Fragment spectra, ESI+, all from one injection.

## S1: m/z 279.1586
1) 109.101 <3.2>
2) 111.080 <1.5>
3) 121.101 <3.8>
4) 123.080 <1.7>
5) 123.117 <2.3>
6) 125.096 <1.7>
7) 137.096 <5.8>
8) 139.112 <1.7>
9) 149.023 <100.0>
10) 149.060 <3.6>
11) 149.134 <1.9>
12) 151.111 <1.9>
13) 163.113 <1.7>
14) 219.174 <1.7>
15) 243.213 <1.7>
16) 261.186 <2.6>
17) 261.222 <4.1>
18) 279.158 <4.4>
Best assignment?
Assigned ions: 149.023 C8H5O3+, 137.096 C9H13O+, 121.101 C9H13+, 109.101 C8H13+. Formula C16H22O4, ion [M+H]+. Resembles Dibutyl phthalate (CCCCOC(=O)c1ccccc1C(=O)OCCCC) but not peak for peak; possibly an isomer. RT 7.5 min.

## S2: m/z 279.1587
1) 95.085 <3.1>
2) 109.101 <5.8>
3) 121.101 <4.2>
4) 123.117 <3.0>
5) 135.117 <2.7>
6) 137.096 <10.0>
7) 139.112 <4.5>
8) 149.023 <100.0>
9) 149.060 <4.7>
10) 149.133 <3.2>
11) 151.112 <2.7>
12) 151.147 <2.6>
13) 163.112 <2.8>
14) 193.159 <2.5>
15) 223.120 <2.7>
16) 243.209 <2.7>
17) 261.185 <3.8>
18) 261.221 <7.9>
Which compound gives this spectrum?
C16H22O4, [M+H]+: Dibutyl phthalate or an isomer (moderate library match). CCCCOC(=O)c1ccccc1C(=O)OCCCC. RT 8.6 min.

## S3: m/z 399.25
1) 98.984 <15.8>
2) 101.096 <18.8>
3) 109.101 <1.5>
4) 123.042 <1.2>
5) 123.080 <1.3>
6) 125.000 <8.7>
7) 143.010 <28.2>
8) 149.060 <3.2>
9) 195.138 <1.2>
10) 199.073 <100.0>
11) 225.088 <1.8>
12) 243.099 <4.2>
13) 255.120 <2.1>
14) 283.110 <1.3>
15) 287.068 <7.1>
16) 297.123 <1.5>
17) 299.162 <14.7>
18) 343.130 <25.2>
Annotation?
C18H39O7P, [M+H]+: Tri(butoxyethyl)phosphate or an isomer (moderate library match). O=P(OCCOCCCC)(OCCOCCCC)OCCOCCCC. RT 11.4 min.

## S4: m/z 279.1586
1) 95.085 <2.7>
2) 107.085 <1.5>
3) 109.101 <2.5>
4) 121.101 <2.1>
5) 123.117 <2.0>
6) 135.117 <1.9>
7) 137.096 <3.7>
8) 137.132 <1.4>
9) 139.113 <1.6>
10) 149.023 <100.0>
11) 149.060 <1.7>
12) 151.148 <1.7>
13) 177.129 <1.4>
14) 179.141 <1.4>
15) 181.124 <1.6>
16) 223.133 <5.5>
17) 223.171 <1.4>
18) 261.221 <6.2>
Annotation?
C16H22O4, [M+H]+: Dibutyl phthalate or an isomer (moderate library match). CCCCOC(=O)c1ccccc1C(=O)OCCCC. RT 11.7 min.

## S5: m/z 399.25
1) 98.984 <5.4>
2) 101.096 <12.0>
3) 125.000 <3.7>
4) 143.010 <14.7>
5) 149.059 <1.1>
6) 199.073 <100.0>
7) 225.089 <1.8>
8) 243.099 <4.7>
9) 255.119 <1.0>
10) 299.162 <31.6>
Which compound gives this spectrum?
Peaks explained: 299.162 C12H28O6P+, 199.073 C6H16O5P+, 143.010 C2H8O5P+, 101.096 C6H13O+. Tri(butoxyethyl)phosphate, C18H39O7P, [M+H]+, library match (level 2). SMILES CCCCOCCOP(=O)(OCCOCCCC)OCCOCCCC. RT 12.4 min.

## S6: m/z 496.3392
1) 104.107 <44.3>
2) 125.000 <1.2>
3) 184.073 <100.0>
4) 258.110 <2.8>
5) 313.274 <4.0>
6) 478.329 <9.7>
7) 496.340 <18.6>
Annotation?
Peaks explained: 478.329 C24H49NO6P+, 184.073 C5H15NO4P+, 104.107 C5H14NO+. [M+H]+ of LPC 16:0, C24H50NO7P (rule-based lipid annotation). RT 18.5 min.

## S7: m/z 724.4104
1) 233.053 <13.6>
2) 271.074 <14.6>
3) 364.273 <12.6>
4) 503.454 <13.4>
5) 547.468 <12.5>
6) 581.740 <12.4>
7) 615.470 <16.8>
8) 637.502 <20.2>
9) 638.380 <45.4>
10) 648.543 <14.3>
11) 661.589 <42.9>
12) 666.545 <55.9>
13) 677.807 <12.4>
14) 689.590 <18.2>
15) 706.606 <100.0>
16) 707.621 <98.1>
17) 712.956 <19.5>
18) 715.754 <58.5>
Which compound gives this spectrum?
Not annotated. RT 21.7 min.

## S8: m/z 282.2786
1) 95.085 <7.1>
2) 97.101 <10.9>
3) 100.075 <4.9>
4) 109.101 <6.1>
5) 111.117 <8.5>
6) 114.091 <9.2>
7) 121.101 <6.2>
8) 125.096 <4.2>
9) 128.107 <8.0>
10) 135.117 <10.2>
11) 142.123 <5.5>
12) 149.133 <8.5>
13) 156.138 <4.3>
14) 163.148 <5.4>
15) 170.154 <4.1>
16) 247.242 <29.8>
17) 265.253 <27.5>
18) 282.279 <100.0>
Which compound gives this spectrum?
Assigned ions: 265.253 C18H33O+, 247.242 C18H31+, 97.101 C7H13+. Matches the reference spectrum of FA 18:1 amide: C18H35NO, ion [M+H]+. RT 23.8 min.

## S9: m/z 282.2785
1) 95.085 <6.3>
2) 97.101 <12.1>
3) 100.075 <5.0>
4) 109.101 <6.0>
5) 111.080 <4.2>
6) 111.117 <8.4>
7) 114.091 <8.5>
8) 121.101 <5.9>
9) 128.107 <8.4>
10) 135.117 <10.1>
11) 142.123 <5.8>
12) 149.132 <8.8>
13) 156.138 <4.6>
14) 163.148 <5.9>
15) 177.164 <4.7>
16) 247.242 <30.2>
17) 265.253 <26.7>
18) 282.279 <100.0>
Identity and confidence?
Main product ions: 265.253 C18H33O+, 247.242 C18H31+. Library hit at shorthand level: FA 18:1 amide | C18H35NO | [M+H]+. Double-bond position and branching are not determined. RT 24.8 min.

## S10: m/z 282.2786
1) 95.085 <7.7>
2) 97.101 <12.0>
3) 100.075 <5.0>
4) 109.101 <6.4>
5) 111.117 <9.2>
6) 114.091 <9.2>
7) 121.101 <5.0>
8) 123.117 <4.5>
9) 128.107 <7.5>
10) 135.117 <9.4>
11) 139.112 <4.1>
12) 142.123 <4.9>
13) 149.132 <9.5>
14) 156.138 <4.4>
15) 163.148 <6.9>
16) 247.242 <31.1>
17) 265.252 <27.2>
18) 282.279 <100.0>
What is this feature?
[M+H]+ of FA 18:1 amide, C18H35NO; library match, given at the level the spectrum supports. RT 26.0 min.

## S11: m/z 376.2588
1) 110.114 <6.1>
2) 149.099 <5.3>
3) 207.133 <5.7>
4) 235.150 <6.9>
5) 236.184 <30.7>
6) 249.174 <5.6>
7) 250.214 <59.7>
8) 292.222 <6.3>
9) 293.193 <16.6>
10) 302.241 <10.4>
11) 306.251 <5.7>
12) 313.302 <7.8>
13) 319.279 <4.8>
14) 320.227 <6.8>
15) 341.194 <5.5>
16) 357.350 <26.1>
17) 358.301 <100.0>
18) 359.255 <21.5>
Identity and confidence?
No confident match or formula. RT 26.6 min.

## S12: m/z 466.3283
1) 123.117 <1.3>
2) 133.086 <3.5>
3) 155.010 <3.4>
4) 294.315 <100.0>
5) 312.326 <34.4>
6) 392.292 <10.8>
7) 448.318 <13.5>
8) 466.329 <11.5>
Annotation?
[M+H]+ of LPE O-18:1, C23H48NO6P; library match, given at the level the spectrum supports. Double-bond position and branching are not determined. RT 27.0 min.

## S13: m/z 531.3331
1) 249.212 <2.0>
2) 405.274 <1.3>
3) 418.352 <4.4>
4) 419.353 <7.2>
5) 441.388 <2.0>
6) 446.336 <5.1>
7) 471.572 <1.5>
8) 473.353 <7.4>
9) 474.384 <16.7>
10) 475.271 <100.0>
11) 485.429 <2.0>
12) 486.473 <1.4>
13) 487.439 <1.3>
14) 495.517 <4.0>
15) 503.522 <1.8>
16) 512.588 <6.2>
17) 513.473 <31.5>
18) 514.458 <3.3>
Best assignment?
No confident match or formula. RT 29.5 min.

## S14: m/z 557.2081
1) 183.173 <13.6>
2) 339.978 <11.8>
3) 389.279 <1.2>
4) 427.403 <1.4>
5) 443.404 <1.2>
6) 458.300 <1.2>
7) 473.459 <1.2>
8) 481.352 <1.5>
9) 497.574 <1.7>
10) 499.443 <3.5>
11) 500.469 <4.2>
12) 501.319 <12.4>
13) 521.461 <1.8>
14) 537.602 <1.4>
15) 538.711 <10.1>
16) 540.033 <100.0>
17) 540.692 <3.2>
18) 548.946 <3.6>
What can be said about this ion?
Not annotated. RT 30.4 min.

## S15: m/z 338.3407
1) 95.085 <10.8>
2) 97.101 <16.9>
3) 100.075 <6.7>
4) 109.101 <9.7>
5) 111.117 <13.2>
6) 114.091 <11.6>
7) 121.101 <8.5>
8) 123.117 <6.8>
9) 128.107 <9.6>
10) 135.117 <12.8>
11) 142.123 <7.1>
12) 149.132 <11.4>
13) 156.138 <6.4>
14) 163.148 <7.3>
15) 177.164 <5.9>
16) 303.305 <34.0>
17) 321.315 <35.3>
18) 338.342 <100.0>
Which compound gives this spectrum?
FA 22:1 amide, C22H43NO, [M+H]+ (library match). RT 37.0 min.

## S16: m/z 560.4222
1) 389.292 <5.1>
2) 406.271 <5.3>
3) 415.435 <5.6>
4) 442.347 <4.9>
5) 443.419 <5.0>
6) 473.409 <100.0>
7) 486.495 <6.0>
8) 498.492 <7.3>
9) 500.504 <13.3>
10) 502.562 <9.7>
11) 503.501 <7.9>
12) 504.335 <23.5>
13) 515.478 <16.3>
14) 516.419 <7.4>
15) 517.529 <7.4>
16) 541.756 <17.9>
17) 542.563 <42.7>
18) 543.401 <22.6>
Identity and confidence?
No annotation. RT 37.6 min.

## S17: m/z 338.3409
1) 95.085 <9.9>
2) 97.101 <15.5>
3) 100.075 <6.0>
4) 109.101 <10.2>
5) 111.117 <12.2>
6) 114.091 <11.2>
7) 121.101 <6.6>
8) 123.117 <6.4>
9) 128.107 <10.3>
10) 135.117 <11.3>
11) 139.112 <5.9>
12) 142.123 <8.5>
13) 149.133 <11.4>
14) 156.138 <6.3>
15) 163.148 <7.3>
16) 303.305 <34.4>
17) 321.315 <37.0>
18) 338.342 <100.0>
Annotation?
Assigned ions: 321.315 C22H41O+, 303.305 C22H39+, 111.117 C8H15+, 97.101 C7H13+. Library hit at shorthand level: FA 22:1 amide | C22H43NO | [M+H]+. The chain is known only by its carbons and double bonds. RT 38.0 min.

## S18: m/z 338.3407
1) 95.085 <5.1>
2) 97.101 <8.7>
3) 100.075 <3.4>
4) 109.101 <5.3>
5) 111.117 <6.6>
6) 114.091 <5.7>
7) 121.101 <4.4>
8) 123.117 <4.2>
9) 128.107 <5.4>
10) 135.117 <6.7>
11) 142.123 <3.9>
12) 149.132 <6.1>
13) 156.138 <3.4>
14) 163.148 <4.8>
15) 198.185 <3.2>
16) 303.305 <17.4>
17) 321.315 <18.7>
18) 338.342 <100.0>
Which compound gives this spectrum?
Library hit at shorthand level: FA 22:1 amide | C22H43NO | [M+H]+. RT 39.1 min.

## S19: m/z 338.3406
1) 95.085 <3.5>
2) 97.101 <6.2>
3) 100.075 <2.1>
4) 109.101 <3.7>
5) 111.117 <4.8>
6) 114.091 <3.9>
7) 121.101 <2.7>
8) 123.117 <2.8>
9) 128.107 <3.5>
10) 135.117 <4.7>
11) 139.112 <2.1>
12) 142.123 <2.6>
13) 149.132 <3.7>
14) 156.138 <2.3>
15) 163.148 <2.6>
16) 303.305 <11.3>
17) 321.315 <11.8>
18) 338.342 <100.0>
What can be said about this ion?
FA 22:1 amide, C22H43NO, [M+H]+ (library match). RT 40.2 min.

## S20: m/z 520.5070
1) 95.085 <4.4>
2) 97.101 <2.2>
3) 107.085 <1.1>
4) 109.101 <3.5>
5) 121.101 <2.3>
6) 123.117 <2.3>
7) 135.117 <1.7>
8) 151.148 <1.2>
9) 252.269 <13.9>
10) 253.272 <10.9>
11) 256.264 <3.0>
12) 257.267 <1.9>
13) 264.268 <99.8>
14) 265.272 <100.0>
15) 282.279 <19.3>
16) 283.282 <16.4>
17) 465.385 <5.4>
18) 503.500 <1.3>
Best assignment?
Fragments: 282.279 C18H36NO+, 264.268 C18H34N+, 252.269 C17H34N+. Lipid: Cer 18:1;O2/16:0 (C34H67NO3, [M+H-H2O]+). RT 56.4 min.

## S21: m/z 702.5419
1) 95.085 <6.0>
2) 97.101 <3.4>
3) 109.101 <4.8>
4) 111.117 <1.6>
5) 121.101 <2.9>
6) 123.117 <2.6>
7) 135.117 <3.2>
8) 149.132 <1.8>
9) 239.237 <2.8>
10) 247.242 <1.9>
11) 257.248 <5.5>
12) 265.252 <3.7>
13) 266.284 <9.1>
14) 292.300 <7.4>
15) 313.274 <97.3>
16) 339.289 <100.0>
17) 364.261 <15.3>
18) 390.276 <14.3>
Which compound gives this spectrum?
Lipid PE O-34:2 (C39H76NO7P, [M+H]+), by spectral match. RT 57.9 min.

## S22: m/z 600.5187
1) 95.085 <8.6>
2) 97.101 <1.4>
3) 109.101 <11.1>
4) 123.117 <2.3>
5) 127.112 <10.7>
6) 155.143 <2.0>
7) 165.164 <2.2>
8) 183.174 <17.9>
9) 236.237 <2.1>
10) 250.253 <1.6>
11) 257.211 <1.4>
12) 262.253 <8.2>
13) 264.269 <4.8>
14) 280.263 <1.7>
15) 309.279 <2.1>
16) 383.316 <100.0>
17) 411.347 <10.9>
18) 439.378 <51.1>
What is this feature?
Lipid: TG 32:0 (C35H66O6, [M+NH4]+). RT 60.6 min.

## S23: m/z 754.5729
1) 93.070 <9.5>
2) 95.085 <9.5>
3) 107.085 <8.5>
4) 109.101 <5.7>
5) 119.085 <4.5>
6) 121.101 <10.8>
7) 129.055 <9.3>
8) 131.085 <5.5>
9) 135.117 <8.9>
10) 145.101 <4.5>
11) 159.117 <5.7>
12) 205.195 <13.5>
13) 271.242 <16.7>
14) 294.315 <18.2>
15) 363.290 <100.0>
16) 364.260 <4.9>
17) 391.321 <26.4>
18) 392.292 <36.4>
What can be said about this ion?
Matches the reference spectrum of PE O-38:4: C43H80NO7P, ion [M+H]+. RT 60.7 min.

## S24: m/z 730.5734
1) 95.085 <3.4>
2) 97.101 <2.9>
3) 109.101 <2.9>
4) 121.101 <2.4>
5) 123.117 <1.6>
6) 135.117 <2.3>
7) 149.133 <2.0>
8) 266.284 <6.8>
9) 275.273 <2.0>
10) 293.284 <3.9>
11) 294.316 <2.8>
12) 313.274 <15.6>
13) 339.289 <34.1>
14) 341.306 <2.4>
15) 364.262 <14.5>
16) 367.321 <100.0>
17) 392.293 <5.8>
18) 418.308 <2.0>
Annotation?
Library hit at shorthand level: PE O-36:2 | C41H80NO7P | [M+H]+. RT 60.8 min.

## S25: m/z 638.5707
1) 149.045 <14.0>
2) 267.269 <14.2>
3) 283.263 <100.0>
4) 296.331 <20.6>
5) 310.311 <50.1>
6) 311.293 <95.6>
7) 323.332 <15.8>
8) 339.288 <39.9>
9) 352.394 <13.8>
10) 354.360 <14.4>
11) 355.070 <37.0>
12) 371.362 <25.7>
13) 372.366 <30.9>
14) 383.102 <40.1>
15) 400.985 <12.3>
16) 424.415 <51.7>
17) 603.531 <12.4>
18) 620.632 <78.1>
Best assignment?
Precursor ion composition C39H76NO5+; no structure assigned. RT 62.3 min.

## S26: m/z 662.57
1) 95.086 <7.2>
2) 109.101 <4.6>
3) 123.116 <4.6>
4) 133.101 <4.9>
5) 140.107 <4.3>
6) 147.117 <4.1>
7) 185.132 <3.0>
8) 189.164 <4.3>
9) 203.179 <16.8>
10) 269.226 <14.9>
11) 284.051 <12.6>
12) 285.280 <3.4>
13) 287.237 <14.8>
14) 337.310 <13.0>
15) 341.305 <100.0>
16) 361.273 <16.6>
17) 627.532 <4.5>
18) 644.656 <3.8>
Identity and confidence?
DG 18:0_20:4, C41H72O5, [M+NH4]+; diacylglycerol by its class-specific fragments. RT 62.5 min.

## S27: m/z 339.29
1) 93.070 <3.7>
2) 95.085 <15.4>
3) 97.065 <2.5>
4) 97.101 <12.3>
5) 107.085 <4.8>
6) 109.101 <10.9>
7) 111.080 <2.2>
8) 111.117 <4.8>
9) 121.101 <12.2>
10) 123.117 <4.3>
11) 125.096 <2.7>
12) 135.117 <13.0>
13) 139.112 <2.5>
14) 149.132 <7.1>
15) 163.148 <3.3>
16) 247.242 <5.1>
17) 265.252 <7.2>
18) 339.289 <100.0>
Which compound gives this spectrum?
Lipid MG 18:1 (C21H40O4, [M+H-H2O]+), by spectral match. Double-bond position and branching are not determined. RT 62.5 min.

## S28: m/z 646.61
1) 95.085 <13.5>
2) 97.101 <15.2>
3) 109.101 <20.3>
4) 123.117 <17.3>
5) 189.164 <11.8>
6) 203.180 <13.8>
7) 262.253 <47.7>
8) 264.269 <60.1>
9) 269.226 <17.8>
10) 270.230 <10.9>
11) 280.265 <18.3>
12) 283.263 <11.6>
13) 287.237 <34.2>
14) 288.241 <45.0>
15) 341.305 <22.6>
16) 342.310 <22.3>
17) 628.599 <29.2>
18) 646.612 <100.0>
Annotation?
Level 3: Cer 42:3;O2 | C42H79NO3 | [M+H]+. Sum composition; the individual chains are not resolved. RT 62.9 min.

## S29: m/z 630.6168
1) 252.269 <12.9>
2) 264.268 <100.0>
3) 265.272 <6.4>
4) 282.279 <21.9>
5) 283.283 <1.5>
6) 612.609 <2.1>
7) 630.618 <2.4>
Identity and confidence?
Peaks explained: 282.279 C18H36NO+, 264.268 C18H34N+, 252.269 C17H34N+. Cer 18:1;O2/24:1, C42H81NO3, [M+H-H2O]+; ceramide by its class-specific fragments. Double-bond positions are not determined. RT 64.6 min.

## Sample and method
Sample origin: Homo sapiens
Mass spectrometer: LTQ Orbitrap Velos
Method: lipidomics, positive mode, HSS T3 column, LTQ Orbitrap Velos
Treatment: icMERS-CoV infection
Material: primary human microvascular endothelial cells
Extract: MPLEx chloroform phase (lipids)
Time: 48 h
Dataset: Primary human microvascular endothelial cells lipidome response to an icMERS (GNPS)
